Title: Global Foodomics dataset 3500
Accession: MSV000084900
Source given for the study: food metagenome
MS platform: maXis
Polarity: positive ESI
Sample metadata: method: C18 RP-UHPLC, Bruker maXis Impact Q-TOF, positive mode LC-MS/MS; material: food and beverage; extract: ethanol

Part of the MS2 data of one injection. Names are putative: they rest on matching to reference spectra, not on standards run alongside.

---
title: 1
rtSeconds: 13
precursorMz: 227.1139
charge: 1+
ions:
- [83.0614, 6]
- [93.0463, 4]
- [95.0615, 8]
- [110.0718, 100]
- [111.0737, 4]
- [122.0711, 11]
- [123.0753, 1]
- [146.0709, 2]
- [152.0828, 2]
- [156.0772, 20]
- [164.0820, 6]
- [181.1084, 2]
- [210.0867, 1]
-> [M+H]+ of Carnosine (C9H14N4O3); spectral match. NCCC(O)=NC(Cc1cnc[nH]1)C(=O)O.
Peak assignments: m/z 83.0614 C4H7N2+ | m/z 95.0615 C5H7N2+ | m/z 110.0718 C5H8N3+ histidine immonium | m/z 122.0711 C6H8N3+ | m/z 146.0709 C8H8N3+ (CH7NO3 lost) | m/z 152.0828 C7H10N3O+ (C2H5NO2 lost) | m/z 156.0772 C6H10N3O2+ (C3H5NO lost) | m/z 164.0820 C8H10N3O+ (CH5NO2 lost) | m/z 181.1084 C8H13N4O+ (CH2O2 lost) | m/z 210.0867 C9H12N3O3+ (NH3 lost)

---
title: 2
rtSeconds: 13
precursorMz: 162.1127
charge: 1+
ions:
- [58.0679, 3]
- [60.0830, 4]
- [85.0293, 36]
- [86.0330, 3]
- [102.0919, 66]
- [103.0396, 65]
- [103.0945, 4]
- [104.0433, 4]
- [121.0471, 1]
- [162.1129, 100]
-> Composition C7H16NO3+; not identified further. Estimated probability 1.00.
Peak assignments: m/z 85.0293 C4H5O2+ (C3H11NO lost) | m/z 102.0919 C5H12NO+ (C2H4O2 lost) | m/z 103.0396 C4H7O3+ (C3H9N lost) | m/z 162.1129 C7H16NO3+ (precursor)

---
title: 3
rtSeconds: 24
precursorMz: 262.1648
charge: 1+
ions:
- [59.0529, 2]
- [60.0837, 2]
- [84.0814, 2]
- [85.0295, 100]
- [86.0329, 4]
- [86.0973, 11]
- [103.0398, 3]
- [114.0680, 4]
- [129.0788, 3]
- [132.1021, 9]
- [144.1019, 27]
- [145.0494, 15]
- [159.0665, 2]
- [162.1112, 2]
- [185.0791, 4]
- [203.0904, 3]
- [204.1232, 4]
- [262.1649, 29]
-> [M+H]+ of CAR 5:0;O, C12H23NO5 (rule-based lipid annotation).
Peak assignments: m/z 85.0295 C4H5O2+ | m/z 86.0973 C5H12N+ | m/z 132.1021 C6H14NO2+ | m/z 144.1019 C7H14NO2+ | m/z 145.0494 C6H9O4+ | m/z 204.1232 C9H18NO4+ (C3H6O lost) | m/z 262.1649 C12H24NO5+ (precursor)

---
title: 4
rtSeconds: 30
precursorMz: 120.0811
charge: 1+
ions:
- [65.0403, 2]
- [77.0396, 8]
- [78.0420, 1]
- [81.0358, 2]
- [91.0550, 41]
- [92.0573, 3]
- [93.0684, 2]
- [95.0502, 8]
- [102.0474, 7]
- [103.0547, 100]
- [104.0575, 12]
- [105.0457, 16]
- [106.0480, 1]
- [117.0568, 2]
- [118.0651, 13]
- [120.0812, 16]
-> Composition C8H10N+; not identified further. Estimated probability 1.00.
Peak assignments: m/z 77.0396 C6H5+ (C2H5N lost) | m/z 91.0550 C7H7+ (CH3N lost) | m/z 103.0547 C8H7+ (NH3 lost) | m/z 120.0812 C8H10N+ (precursor)

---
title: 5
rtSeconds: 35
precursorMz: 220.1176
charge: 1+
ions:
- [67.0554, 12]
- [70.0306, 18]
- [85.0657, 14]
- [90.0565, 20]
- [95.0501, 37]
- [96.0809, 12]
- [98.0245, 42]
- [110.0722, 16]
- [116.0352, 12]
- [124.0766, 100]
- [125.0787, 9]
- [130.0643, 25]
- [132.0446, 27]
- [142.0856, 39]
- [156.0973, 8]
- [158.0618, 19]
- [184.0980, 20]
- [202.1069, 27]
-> pantothenic acid, CC(C)(CO)C(O)C(=O)NCCC(=O)O; C9H17NO5, [M+H]+. No standard was run. Class: Organooxygen compounds. Estimated probability 0.91.
Peak assignments: m/z 67.0554 C5H7+ | m/z 85.0657 C5H9O+ | m/z 95.0501 C6H7O+ | m/z 96.0809 C6H10N+ | m/z 98.0245 C4H4NO2+ | m/z 116.0352 C4H6NO3+ | m/z 124.0766 C7H10NO+ (C2H8O4 lost) | m/z 132.0446 C8H6NO+ (CH12O4 lost) | m/z 184.0980 C9H14NO3+ (2 H2O lost) | m/z 202.1069 C9H16NO4+ (H2O lost)
Chance of each structure for C9H17NO5 [M+H]+: pantothenic acid, CC(C)(CO)C(O)C(=O)NCCC(=O)O: 0.91 | other: 0.09

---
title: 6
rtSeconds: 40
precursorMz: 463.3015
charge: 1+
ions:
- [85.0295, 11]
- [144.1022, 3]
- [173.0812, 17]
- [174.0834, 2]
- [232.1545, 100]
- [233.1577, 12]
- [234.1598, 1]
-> Composition C22H43N2O8+; not identified further. Estimated probability 0.97.
Peak assignments: m/z 85.0295 C4H5O2+ | m/z 173.0812 C8H13O4+ | m/z 232.1545 C11H22NO4+

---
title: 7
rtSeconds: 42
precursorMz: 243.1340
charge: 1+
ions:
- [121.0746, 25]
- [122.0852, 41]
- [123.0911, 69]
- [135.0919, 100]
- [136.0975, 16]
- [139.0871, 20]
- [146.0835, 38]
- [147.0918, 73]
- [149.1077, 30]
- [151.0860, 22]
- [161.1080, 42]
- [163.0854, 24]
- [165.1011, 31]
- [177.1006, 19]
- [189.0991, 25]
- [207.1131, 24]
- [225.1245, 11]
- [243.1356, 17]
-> Composition C11H19N2O4+; not identified further. Estimated probability 0.99.
Peak assignments: m/z 122.0852 C7H10N2+• | m/z 123.0911 C7H11N2+ | m/z 135.0919 C8H11N2+ | m/z 139.0871 C7H11N2O+ | m/z 146.0835 C9H10N2+• | m/z 147.0918 C9H11N2+ (C2H8O4 lost) | m/z 149.1077 C9H13N2+ (C2H6O4 lost) | m/z 161.1080 C10H13N2+ (CH6O4 lost) | m/z 207.1131 C11H15N2O2+ (2 H2O lost) | m/z 225.1245 C11H17N2O3+ (H2O lost) | m/z 243.1356 C11H19N2O4+ (precursor)

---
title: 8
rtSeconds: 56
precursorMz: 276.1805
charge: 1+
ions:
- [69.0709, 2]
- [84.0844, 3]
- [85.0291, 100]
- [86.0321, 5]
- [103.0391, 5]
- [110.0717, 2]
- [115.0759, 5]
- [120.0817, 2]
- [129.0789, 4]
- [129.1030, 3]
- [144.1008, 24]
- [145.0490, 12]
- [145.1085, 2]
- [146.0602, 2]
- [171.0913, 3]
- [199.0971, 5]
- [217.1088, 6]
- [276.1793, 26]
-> Composition C13H26NO5+; not identified further. Estimated probability 1.00.
Peak assignments: m/z 85.0291 C4H5O2+ | m/z 103.0391 C4H7O3+ | m/z 115.0759 C6H11O2+ | m/z 145.0490 C6H9O4+ | m/z 199.0971 C10H15O4+ (C3H11NO lost) | m/z 217.1088 C10H17O5+ (C3H9N lost) | m/z 276.1793 C13H26NO5+ (precursor)

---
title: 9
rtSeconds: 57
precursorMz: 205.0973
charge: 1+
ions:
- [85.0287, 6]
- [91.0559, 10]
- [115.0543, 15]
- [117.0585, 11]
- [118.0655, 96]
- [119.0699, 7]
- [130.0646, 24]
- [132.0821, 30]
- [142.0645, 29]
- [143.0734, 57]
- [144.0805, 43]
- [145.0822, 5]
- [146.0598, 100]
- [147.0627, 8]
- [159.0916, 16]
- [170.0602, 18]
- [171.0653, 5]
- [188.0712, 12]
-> Neutral formula C11H12N2O2 ([M+H]+); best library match Tryptophan, SMILES c1cccc2[nH]cc(CC(N)C(=O)O)c12. Stereochemistry is not determined.
Peak assignments: m/z 115.0543 C9H7+ (C2H6N2O2 lost) | m/z 117.0585 C8H7N+• | m/z 118.0655 C8H8N+ (C3H5NO2 lost) | m/z 130.0646 C9H8N+ indolylmethyl (quinolinium) | m/z 132.0821 C9H10N+ (C2H3NO2 lost) | m/z 143.0734 C10H9N+• | m/z 144.0805 C10H10N+ (CH3NO2 lost) | m/z 146.0598 C9H8NO+ (C2H5NO lost) | m/z 159.0916 C10H11N2+ tryptophan immonium | m/z 170.0602 C11H8NO+ (H2O + NH3 lost) | m/z 188.0712 C11H10NO2+ (NH3 lost)

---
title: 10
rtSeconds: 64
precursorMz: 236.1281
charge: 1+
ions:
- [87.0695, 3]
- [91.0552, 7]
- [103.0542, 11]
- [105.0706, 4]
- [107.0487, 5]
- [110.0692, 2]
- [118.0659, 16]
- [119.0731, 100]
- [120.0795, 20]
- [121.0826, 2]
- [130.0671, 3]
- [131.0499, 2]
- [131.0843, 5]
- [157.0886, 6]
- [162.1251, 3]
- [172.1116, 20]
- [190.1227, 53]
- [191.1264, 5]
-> C13H18NO3+; most likely C13H17NO3 as [M+H]+. No structure assigned. Class: Carboxylic acids and derivatives. Estimated probability 0.95.
Peak assignments: m/z 91.0552 C7H7+ | m/z 103.0542 C8H7+ | m/z 107.0487 C7H7O+ | m/z 118.0659 C8H8N+ | m/z 119.0731 C8H9N+• | m/z 172.1116 C12H14N+ (CH2O2 + H2O lost) | m/z 190.1227 C12H16NO+ (CH2O2 lost)
Chance of each structure for C13H17NO3 [M+H]+: CC(=O)C(C)NC(Cc1ccccc1)C(=O)O (in silico): 0.19 | other: 0.81

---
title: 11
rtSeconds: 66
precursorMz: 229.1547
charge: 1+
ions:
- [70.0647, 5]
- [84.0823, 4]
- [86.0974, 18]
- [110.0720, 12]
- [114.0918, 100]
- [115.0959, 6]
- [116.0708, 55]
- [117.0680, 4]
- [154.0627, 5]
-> C11H21N2O3+; most likely C11H20N2O3 as [M+H]+. No structure assigned. Estimated probability 0.95.
Peak assignments: m/z 70.0647 C4H8N+ | m/z 86.0974 C5H12N+ | m/z 114.0918 C6H12NO+ | m/z 116.0708 C5H10NO2+

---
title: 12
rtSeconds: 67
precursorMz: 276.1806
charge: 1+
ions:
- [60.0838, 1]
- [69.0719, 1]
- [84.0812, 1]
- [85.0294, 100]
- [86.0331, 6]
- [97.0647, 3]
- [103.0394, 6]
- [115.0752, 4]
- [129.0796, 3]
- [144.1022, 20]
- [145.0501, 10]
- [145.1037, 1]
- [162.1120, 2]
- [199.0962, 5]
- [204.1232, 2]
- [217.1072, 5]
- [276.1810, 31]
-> acylcarnitine; CAR 6:0;O; C13H25NO5; [M+H]+. The places of the oxygens and of any double bond are not determined.
Peak assignments: m/z 85.0294 C4H5O2+ | m/z 103.0394 C4H7O3+ | m/z 144.1022 C7H14NO2+ | m/z 145.0501 C6H9O4+ | m/z 199.0962 C10H15O4+ (C3H11NO lost) | m/z 217.1072 C10H17O5+ (C3H9N lost) | m/z 276.1810 C13H26NO5+ (precursor)

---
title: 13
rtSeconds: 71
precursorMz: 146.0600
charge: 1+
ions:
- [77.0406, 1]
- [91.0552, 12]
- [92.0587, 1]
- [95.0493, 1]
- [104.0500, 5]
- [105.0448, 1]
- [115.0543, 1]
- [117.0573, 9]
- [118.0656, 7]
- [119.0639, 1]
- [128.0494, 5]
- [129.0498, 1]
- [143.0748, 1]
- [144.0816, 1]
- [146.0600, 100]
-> Ion formula probably C9H8NO+. Estimated probability 0.79.
Peak assignments: m/z 91.0552 C7H7+ (C2HNO lost) | m/z 104.0500 C7H6N+ (C2H2O lost) | m/z 117.0573 C8H7N+• | m/z 118.0656 C8H8N+ (CO lost) | m/z 128.0494 C9H6N+ (H2O lost) | m/z 146.0600 C9H8NO+ (precursor)

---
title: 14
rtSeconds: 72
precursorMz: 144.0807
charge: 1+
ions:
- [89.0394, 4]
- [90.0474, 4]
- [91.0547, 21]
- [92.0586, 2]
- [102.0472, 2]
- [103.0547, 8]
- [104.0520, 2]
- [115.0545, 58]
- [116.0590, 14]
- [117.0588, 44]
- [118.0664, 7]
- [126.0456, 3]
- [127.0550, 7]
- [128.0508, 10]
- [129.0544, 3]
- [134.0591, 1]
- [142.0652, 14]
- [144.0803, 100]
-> Composition C10H10N+; not identified further. Class: Indoles and derivatives. Estimated probability 1.00.
Peak assignments: m/z 89.0394 C7H5+ (C3H5N lost) | m/z 91.0547 C7H7+ (C3H3N lost) | m/z 103.0547 C8H7+ (C2H3N lost) | m/z 115.0545 C9H7+ (CH3N lost) | m/z 118.0664 C8H8N+ (C2H2 lost) | m/z 127.0550 C10H7+ (NH3 lost) | m/z 128.0508 C9H6N+ (CH4 lost) | m/z 144.0803 C10H10N+ (precursor)

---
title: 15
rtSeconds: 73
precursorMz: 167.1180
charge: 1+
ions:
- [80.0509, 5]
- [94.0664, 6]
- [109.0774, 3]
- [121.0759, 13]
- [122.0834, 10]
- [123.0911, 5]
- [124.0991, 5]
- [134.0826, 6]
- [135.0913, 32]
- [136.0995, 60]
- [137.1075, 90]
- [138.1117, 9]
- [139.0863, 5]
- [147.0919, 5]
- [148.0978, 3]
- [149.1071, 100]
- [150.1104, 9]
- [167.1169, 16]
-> C9H15N2O+; most likely C9H14N2O as [M+H]+. No structure assigned. Estimated probability 0.98.
Peak assignments: m/z 94.0664 C6H8N+ (C3H7NO lost) | m/z 121.0759 C7H9N2+ (C2H6O lost) | m/z 122.0834 C7H10N2+• | m/z 123.0911 C7H11N2+ (C2H4O lost) | m/z 135.0913 C8H11N2+ (CH4O lost) | m/z 136.0995 C8H12N2+• | m/z 137.1075 C8H13N2+ (CH2O lost) | m/z 139.0863 C7H11N2O+ (C2H4 lost) | m/z 149.1071 C9H13N2+ (H2O lost) | m/z 167.1169 C9H15N2O+ (precursor)
Chance of each structure for C9H14N2O [M+H]+: 2-(3,5,6-trimethylpyrazin-2-yl)ethanol, Cc1nc(C)c(CCO)nc1C: 0.18 | other: 0.82

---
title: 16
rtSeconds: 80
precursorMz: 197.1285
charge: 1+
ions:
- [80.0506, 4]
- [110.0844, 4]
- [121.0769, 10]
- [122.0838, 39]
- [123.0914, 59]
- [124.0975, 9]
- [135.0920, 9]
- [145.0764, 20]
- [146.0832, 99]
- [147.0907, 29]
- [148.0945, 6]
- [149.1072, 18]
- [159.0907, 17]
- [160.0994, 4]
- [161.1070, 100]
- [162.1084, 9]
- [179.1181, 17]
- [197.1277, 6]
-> C10H17N2O2+; most likely C10H16N2O2 as [M+H]+. No structure assigned. Estimated probability 0.97.
Peak assignments: m/z 121.0769 C7H9N2+ (C3H8O2 lost) | m/z 122.0838 C7H10N2+• | m/z 123.0914 C7H11N2+ (C3H6O2 lost) | m/z 135.0920 C8H11N2+ (C2H6O2 lost) | m/z 145.0764 C9H9N2+ (CH8O2 lost) | m/z 149.1072 C9H13N2+ (CH4O2 lost) | m/z 161.1070 C10H13N2+ (2 H2O lost) | m/z 179.1181 C10H15N2O+ (H2O lost) | m/z 197.1277 C10H17N2O2+ (precursor)

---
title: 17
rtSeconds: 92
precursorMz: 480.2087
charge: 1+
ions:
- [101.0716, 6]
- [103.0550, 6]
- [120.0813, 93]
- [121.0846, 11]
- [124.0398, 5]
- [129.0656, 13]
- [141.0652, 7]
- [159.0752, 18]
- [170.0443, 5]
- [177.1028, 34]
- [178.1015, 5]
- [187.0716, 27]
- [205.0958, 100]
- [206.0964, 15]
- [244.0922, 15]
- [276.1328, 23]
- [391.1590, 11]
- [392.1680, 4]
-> C21H30N5O8+; most likely C21H29N5O8 as [M+H]+. No structure assigned. Estimated probability 0.99.
Peak assignments: m/z 101.0716 C4H9N2O+ | m/z 103.0550 C8H7+ | m/z 120.0813 C8H10N+ | m/z 124.0398 C6H6NO2+ | m/z 129.0656 C5H9N2O2+ | m/z 177.1028 C10H13N2O+ | m/z 187.0716 C7H11N2O4+ | m/z 244.0922 C9H14N3O5+
Chance of each structure for C21H29N5O8 [M+H]+: CC(NC(=O)C(CC(=O)O)NC(=O)C(C)NC(=O)CNC(=O)C(N)Cc1ccccc1)C(=O)O (in silico): 0.16 | other: 0.84

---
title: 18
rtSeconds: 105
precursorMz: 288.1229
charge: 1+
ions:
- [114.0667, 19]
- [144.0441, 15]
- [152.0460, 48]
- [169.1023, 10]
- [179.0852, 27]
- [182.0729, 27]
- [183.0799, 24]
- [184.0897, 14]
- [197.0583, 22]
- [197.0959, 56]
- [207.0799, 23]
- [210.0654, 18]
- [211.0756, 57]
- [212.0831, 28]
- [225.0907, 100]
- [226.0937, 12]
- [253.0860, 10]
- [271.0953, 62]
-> Composition C16H18NO4+; not identified further. Estimated probability 0.99.
Peak assignments: m/z 169.1023 C13H13+ | m/z 179.0852 C14H11+ | m/z 182.0729 C13H10O+• | m/z 183.0799 C13H11O+ | m/z 184.0897 C13H12O+• | m/z 197.0959 C14H13O+ (C2H5NO3 lost) | m/z 207.0799 C15H11O+ (CH7NO3 lost) | m/z 211.0756 C14H11O2+ (C2H7NO2 lost) | m/z 212.0831 C14H12O2+• | m/z 225.0907 C15H13O2+ (CH5NO2 lost) | m/z 253.0860 C16H13O3+ (H2O + NH3 lost)

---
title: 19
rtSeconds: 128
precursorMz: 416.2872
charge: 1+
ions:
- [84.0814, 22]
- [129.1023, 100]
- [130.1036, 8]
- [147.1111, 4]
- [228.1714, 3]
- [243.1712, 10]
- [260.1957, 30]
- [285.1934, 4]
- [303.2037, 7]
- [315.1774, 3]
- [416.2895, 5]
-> C19H38N5O5+; most likely C19H37N5O5 as [M+H]+. No structure assigned. Estimated probability 0.95.
Peak assignments: m/z 84.0814 C5H10N+ | m/z 129.1023 C6H13N2O+ | m/z 243.1712 C12H23N2O3+ | m/z 303.2037 C13H27N4O4+ | m/z 416.2895 C19H38N5O5+ (precursor)

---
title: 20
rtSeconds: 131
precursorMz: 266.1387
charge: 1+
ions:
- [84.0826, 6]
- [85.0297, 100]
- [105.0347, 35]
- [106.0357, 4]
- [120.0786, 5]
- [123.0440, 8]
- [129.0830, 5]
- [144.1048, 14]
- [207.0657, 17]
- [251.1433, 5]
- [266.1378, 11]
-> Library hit: Benzoyl-carnitine; C14H20NO4; [M]+; C[N+](C)(C)CC(CC(=O)O)OC(=O)c1ccccc1. A positional isomer or stereoisomer could give the same spectrum.
Peak assignments: m/z 105.0347 C7H5O+ benzoyl | m/z 123.0440 C7H7O2+ | m/z 207.0657 C11H11O4+ (C3H9N lost) | m/z 266.1378 C14H20NO4+ (precursor)

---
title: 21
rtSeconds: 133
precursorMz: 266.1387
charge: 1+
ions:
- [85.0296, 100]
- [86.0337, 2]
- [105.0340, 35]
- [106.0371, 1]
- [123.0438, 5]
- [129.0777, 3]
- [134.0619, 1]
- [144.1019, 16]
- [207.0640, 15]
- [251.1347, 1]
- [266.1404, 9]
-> Composition C14H20NO4+; not identified further. Estimated probability 1.00.
Peak assignments: m/z 85.0296 C4H5O2+ | m/z 105.0340 C7H5O+ | m/z 123.0438 C7H7O2+ | m/z 144.1019 C7H14NO2+ | m/z 266.1404 C14H20NO4+ (precursor)
Chance of each structure for C14H19NO4 [M+H]+: Benzoyl-carnitine, C[N+](C)(C)CC(CC(=O)[O-])OC(=O)c1ccccc1: 0.30 | other: 0.70

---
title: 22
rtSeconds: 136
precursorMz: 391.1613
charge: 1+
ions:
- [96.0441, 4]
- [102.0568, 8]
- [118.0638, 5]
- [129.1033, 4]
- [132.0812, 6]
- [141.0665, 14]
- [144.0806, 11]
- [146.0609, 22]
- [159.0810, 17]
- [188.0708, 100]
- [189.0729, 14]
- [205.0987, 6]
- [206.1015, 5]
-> C18H23N4O6+; most likely C18H22N4O6 as [M+H]+. No structure assigned. Estimated probability 0.98.
Peak assignments: m/z 129.1033 C6H13N2O+ | m/z 132.0812 C9H10N+ | m/z 141.0665 C6H9N2O2+ | m/z 144.0806 C10H10N+ | m/z 146.0609 C9H8NO+ | m/z 159.0810 C11H11O+ | m/z 188.0708 C11H10NO2+ | m/z 205.0987 C11H13N2O2+
Chance of each structure for C18H22N4O6 [M+H]+: NCC(=O)NC(CCC(=O)O)C(=O)NC(Cc1c[nH]c2ccccc12)C(=O)O: 0.30 | NC(CCC(=O)O)C(=O)NCC(=O)NC(Cc1c[nH]c2ccccc12)C(=O)O: 0.05 | other: 0.65

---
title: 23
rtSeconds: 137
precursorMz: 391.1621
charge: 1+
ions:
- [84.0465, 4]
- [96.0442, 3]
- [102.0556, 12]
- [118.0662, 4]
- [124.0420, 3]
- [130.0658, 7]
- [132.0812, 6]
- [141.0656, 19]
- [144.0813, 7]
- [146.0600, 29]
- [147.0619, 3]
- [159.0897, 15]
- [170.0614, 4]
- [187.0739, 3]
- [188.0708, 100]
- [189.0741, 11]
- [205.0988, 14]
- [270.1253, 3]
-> C18H23N4O6+; most likely C18H22N4O6 as [M+H]+. No structure assigned. Estimated probability 1.00.
Peak assignments: m/z 102.0556 C4H8NO2+ | m/z 130.0658 C9H8N+ | m/z 132.0812 C9H10N+ | m/z 141.0656 C6H9N2O2+ | m/z 144.0813 C10H10N+ | m/z 146.0600 C9H8NO+ | m/z 170.0614 C11H8NO+ | m/z 188.0708 C11H10NO2+ | m/z 205.0988 C11H13N2O2+
Chance of each structure for C18H22N4O6 [M+H]+: NCC(=O)NC(CCC(=O)O)C(=O)NC(Cc1c[nH]c2ccccc12)C(=O)O: 0.30 | NC(CCC(=O)O)C(=O)NCC(=O)NC(Cc1c[nH]c2ccccc12)C(=O)O: 0.05 | other: 0.65

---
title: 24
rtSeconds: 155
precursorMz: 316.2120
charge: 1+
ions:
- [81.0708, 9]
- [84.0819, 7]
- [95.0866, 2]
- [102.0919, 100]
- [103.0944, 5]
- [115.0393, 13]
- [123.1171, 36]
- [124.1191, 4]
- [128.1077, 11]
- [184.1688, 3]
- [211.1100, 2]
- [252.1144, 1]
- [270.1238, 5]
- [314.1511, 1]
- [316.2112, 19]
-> C16H30NO5+; most likely C16H29NO5 as [M+H]+. No structure assigned. Class: Fatty Acyls. Estimated probability 0.91.
Peak assignments: m/z 81.0708 C6H9+ | m/z 84.0819 C5H10N+ | m/z 102.0919 C5H12NO+ | m/z 115.0393 C5H7O3+ | m/z 123.1171 C9H15+ | m/z 128.1077 C7H14NO+ | m/z 316.2112 C16H30NO5+ (precursor)
Chance of each structure for C16H29NO5 [M+H]+: COC(=O)CCC(=O)OCCN1C(C)(C)CC(O)CC1(C)C: 0.11 | CC1(C)CC(OC(=O)CCCC(=O)O)CC(C)(C)N1CCO (in silico): 0.03 | COC(=O)CCC(=O)OC1CC(C)(C)N(CCO)C(C)(C)C1 (in silico): 0.03 | other: 0.83

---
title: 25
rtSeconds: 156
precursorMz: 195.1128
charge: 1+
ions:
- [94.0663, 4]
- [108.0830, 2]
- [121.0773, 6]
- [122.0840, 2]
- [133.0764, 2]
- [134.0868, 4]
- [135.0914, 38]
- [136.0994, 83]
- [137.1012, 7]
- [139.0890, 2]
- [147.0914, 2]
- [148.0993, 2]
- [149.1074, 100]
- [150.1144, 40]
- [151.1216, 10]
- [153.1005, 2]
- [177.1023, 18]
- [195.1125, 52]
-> C10H15N2O2+; most likely C10H14N2O2 as [M+H]+. No structure assigned. Class: Diazines. Estimated probability 0.99.
Peak assignments: m/z 94.0663 C6H8N+ | m/z 121.0773 C7H9N2+ (C3H6O2 lost) | m/z 135.0914 C8H11N2+ (C2H4O2 lost) | m/z 136.0994 C8H12N2+• | m/z 149.1074 C9H13N2+ (CH2O2 lost) | m/z 177.1023 C10H13N2O+ (H2O lost) | m/z 195.1125 C10H15N2O2+ (precursor)

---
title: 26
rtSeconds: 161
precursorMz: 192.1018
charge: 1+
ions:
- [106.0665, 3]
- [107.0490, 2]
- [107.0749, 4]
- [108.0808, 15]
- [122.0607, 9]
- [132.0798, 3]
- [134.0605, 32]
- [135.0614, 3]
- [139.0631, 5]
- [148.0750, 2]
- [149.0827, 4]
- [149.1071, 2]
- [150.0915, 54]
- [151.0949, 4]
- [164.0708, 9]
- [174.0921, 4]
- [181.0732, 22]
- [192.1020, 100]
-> Composition C11H14NO2+; not identified further. Class: Pyridines and derivatives. Estimated probability 1.00.
Peak assignments: m/z 107.0490 C7H7O+ (C4H7NO lost) | m/z 108.0808 C7H10N+ (C4H4O2 lost) | m/z 122.0607 C7H8NO+ (C4H6O lost) | m/z 134.0605 C8H8NO+ (C3H6O lost) | m/z 150.0915 C9H12NO+ (C2H2O lost) | m/z 164.0708 C9H10NO2+ (C2H4 lost) | m/z 174.0921 C11H12NO+ (H2O lost) | m/z 192.1020 C11H14NO2+ (precursor)

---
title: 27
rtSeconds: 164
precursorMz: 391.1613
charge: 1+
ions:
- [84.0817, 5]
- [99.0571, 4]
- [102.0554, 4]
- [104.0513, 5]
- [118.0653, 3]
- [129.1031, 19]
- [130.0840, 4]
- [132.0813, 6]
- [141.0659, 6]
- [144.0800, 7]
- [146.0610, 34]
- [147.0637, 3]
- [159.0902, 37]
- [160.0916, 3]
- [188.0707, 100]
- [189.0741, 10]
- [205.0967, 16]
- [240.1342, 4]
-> C18H23N4O6+; most likely C18H22N4O6 as [M+H]+. No structure assigned. Estimated probability 0.96.
Peak assignments: m/z 84.0817 C5H10N+ | m/z 129.1031 C6H13N2O+ | m/z 132.0813 C9H10N+ | m/z 141.0659 C6H9N2O2+ | m/z 146.0610 C9H8NO+ | m/z 188.0707 C11H10NO2+ | m/z 205.0967 C11H13N2O2+
Chance of each structure for C18H22N4O6 [M+H]+: NCC(=O)NC(CCC(=O)O)C(=O)NC(Cc1c[nH]c2ccccc12)C(=O)O: 0.30 | NC(CCC(=O)O)C(=O)NCC(=O)NC(Cc1c[nH]c2ccccc12)C(=O)O: 0.05 | other: 0.65

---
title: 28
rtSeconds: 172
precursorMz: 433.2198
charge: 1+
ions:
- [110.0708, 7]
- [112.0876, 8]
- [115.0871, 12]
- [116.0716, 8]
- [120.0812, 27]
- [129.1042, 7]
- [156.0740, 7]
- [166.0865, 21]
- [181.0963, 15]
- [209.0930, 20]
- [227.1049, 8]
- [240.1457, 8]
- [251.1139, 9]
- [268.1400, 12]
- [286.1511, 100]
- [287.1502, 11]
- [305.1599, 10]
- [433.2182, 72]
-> C20H29N6O5+; most likely C20H28N6O5 as [M+H]+. No structure assigned. Class: Polypeptides. Estimated probability 0.95.
Peak assignments: m/z 110.0708 C5H8N3+ | m/z 112.0876 C5H10N3+ | m/z 115.0871 C5H11N2O+ | m/z 116.0716 C5H10NO2+ | m/z 120.0812 C8H10N+ | m/z 166.0865 C9H12NO2+ | m/z 181.0963 C7H11N5O+• | m/z 209.0930 C10H13N2O3+ | m/z 227.1049 C11H11N6+ | m/z 240.1457 C10H18N5O2+ | m/z 251.1139 C11H15N4O3+ | m/z 268.1400 C11H18N5O3+ | m/z 286.1511 C11H20N5O4+ | m/z 287.1502 C15H19N4O2+ | m/z 305.1599 C15H21N4O3+ | m/z 433.2182 C20H29N6O5+ (precursor)
Chance of each structure: N=C(N)NCCCC(NC(=O)C1CCC(=O)N1)C(=O)NC(Cc1ccccc1)C(=O)O as [M+H]+ (in silico): 0.14 | Glu-Arg-Phe, NC(N)=NCCCC(NC(=O)C(N)CCC(=O)O)C(=O)NC(Cc1ccccc1)C(=O)O as [M+H-H2O]+: 0.04 | other: 0.82

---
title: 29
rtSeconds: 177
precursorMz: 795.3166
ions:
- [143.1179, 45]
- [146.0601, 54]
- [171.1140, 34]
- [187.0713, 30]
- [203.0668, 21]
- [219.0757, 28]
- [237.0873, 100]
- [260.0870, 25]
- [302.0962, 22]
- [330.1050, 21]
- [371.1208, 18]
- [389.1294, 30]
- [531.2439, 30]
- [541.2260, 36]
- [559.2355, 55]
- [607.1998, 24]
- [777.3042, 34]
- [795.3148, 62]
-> Unassigned.
